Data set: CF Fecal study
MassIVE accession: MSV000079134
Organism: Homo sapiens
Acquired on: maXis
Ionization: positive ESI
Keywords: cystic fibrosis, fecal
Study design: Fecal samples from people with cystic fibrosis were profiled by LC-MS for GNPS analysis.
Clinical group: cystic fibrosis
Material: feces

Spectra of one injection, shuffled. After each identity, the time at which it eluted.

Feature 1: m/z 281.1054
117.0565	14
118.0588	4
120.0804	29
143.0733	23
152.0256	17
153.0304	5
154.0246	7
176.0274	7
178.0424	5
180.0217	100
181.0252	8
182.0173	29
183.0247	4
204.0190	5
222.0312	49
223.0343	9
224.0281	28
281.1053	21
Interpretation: Ion formula C14H18ClN2O2+; adduct and structure open. Class: Carboxylic acids and derivatives. RT = 3.54 min.
Peak formulas, by exact mass: m/z 117.0565 C8H7N+•; m/z 120.0804 C8H10N+; m/z 143.0733 C10H9N+•; m/z 152.0256 C8H7ClN+; m/z 178.0424 C10H9ClN+; m/z 180.0217 C9H7ClNO+; m/z 222.0312 C11H9ClNO2+; m/z 281.1053 C14H18ClN2O2+ (precursor)

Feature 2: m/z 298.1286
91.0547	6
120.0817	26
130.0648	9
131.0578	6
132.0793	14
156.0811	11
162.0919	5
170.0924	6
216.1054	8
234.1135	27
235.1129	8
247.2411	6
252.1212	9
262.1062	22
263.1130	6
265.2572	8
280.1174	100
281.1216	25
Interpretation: Ion C14H20NO6+, likely [M+H]+ of C14H19NO6; structure open. Class: Carboxylic acids and derivatives. RT = 0.61 min.
Peak formulas, by exact mass: m/z 91.0547 C7H7+; m/z 120.0817 C8H10N+; m/z 130.0648 C9H8N+; m/z 156.0811 C11H10N+; m/z 162.0919 C10H12NO+; m/z 234.1135 C13H16NO3+; m/z 262.1062 C14H16NO4+; m/z 280.1174 C14H18NO5+
Chance of each structure for C14H19NO6 [M+H]+: O=C(O)C(Cc1ccccc1)NCC1(O)OCC(O)C1O (24%); O=C(O)C(Cc1ccccc1)NCC(=O)C(O)C(O)CO (19%); not listed (57%)

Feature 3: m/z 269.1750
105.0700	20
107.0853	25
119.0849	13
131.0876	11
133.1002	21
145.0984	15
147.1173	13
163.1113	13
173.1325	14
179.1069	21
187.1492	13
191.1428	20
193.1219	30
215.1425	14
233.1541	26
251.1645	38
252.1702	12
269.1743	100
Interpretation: Ion C15H25O4+, likely [M+H]+ of C15H24O4; structure open. RT = 3.18 min.
Peak formulas, by exact mass: m/z 105.0700 C8H9+; m/z 107.0853 C8H11+; m/z 119.0849 C9H11+; m/z 133.1002 C10H13+; m/z 147.1173 C11H15+; m/z 163.1113 C11H15O+; m/z 173.1325 C13H17+; m/z 179.1069 C11H15O2+; m/z 187.1492 C14H19+; m/z 191.1428 C13H19O+; m/z 193.1219 C12H17O2+; m/z 215.1425 C15H19O+; m/z 233.1541 C15H21O2+; m/z 251.1645 C15H23O3+; m/z 269.1743 C15H25O4+ (precursor)
Chance of each structure for C15H24O4 [M+H]+: Deoxydihydro-artemisinin, CC1CCC2C(C)C(O)OC3OC4(C)CCC1C32O4 (10%); CC1CCC2C(C)COC3OC4(C)CCC1C32OO4 (3%); not listed (87%)

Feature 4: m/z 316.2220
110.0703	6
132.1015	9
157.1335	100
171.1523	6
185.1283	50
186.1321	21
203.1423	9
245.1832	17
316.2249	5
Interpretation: Ion C15H30N3O4+, likely [M+H]+ of C15H29N3O4; structure open. RT = 3.42 min.
Peak formulas, by exact mass: m/z 110.0703 C5H8N3+; m/z 132.1015 C6H14NO2+; m/z 157.1335 C8H17N2O+; m/z 185.1283 C9H17N2O2+; m/z 203.1423 C14H19O+; m/z 316.2249 C15H30N3O4+ (precursor)
Chance of each structure for C15H29N3O4 [M+H]+: Leu-Ala-Leu, CC(C)CC(N)C(=O)NC(C)C(=O)NC(CC(C)C)C(=O)O (6%); Ala-Ile-Ile, CCC(C)C(NC(=O)C(NC(=O)C(C)N)C(C)CC)C(=O)O (3%); Ala-Leu-Ile, CCC(C)C(NC(=O)C(CC(C)C)NC(=O)C(C)N)C(=O)O (3%); not listed (88%)

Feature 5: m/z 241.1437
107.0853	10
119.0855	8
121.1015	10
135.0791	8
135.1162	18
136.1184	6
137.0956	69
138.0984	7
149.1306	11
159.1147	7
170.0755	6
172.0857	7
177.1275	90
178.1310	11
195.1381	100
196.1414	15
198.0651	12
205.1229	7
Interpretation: Ion C13H21O4+, likely [M+H]+ of C13H20O4; structure open. RT = 3.91 min.
Peak formulas, by exact mass: m/z 107.0853 C8H11+; m/z 119.0855 C9H11+; m/z 121.1015 C9H13+; m/z 135.1162 C10H15+; m/z 137.0956 C9H13O+; m/z 177.1275 C12H17O+; m/z 195.1381 C12H19O2+; m/z 205.1229 C13H17O2+

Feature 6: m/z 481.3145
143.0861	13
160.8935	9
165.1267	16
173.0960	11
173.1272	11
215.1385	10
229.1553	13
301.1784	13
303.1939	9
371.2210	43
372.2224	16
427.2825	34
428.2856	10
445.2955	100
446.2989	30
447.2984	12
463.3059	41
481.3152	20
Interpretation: Ion formula C27H45O7+; adduct and structure open. Class: Steroids and steroid derivatives. RT = 3.69 min.
Peak formulas, by exact mass: m/z 143.0861 C11H11+; m/z 165.1267 C11H17O+; m/z 173.0960 C12H13O+; m/z 303.1939 C19H27O3+; m/z 427.2825 C27H39O4+; m/z 445.2955 C27H41O5+; m/z 463.3059 C27H43O6+; m/z 481.3152 C27H45O7+ (precursor)
Chance of each structure for C27H44O7 [M+H]+: Ecdysterone, CC(C)(O)CCC(O)C(C)(O)C1CCC2(O)C3=CC(=O)C4CC(O)C(O)CC4(C)C3CCC12C (26%); 25S-Inokosterone, CC(CO)CCC(O)C(C)(O)C1CCC2(O)C3=CC(=O)C4CC(O)C(O)CC4(C)C3CCC12C (8%); CC(C(O)C(O)CC(C)(C)O)C1CCC2(O)C3=CC(=O)C4CC(O)C(O)CC4(C)C3CCC12C (6%); CC(C)(O)CC(O)CC(C)(O)C1CCC2(O)C3=CC(=O)C4CC(O)C(O)CC4(C)C3CCC12C (4%); not listed (56%)

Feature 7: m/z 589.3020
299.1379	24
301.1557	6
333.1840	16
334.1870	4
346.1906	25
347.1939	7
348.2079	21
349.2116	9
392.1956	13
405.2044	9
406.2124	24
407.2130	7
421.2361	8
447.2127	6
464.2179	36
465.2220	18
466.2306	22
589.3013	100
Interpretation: Ion C33H41N4O6+, likely [M+H]+ of C33H40N4O6; structure open. Class: Tetrapyrroles and derivatives. RT = 4.70 min.
Peak formulas, by exact mass: m/z 299.1379 C17H19N2O3+; m/z 301.1557 C17H21N2O3+; m/z 333.1840 C23H25O2+; m/z 346.1906 C22H24N3O+; m/z 348.2079 C22H26N3O+; m/z 392.1956 C23H26N3O3+; m/z 406.2124 C24H28N3O3+; m/z 447.2127 C26H29N3O4+•; m/z 464.2179 C26H30N3O5+; m/z 589.3013 C33H41N4O6+ (precursor)

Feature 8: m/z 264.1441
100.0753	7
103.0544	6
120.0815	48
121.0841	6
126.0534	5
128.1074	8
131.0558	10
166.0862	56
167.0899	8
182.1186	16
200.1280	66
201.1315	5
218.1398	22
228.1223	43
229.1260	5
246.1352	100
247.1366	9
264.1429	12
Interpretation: Ion C11H22NO6+, likely [M+H]+ of C11H21NO6; structure open. Class: Carboxylic acids and derivatives. RT = 0.55 min.
Peak formulas, by exact mass: m/z 100.0753 C5H10NO+; m/z 103.0544 C8H7+; m/z 120.0815 C8H10N+; m/z 128.1074 C7H14NO+; m/z 166.0862 C9H12NO2+; m/z 182.1186 C10H16NO2+; m/z 200.1280 C10H18NO3+; m/z 218.1398 C10H20NO4+; m/z 228.1223 C11H18NO4+; m/z 246.1352 C11H20NO5+; m/z 264.1429 C11H22NO6+ (precursor)
Chance of each structure for C11H21NO6 [M+H]+: CC(C)CC(NCC(=O)C(O)C(O)CO)C(=O)O (19%); CC(C)CC(NCC1(O)OCC(O)C1O)C(=O)O (in silico) (11%); CCC(C)C(NCC(=O)C(O)C(O)CO)C(=O)O (4%); not listed (66%)
